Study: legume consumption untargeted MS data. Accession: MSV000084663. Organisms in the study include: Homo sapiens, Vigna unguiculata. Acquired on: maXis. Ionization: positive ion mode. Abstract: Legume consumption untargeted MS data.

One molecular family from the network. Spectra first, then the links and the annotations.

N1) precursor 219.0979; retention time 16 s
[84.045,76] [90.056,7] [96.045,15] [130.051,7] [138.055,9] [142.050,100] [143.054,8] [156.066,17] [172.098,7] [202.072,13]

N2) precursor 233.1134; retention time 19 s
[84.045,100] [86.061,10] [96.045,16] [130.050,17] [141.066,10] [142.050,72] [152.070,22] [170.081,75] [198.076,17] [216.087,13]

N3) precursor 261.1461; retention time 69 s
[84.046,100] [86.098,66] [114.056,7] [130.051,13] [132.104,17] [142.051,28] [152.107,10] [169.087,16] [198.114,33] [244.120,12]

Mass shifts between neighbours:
N3 = N2 +C2H4 (28.033)
N2 = N1 +CH2 (14.015)

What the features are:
N3: Level 3: C11H20N2O5 | [M+H]+ | gamma-Glutamylleucine or isomer | C(=O)(O)C(CC(C)C)NC(=O)CCC(N)C(=O)O. Compound class: Organic acids and derivatives > Carboxylic acids and derivatives.
N2: C9H17N2O5+; most likely C9H16N2O5 as [M+H]+. No structure assigned. Likely class: Carboxylic acids and derivatives.
N1: Fragment formulas: 156.066 C7H10NO3+, 142.050 C6H8NO3+, 96.045 C5H6NO+, 84.045 C4H6NO+. The ion is C8H15N2O5+. Likely class: Carboxylic acids and derivatives.
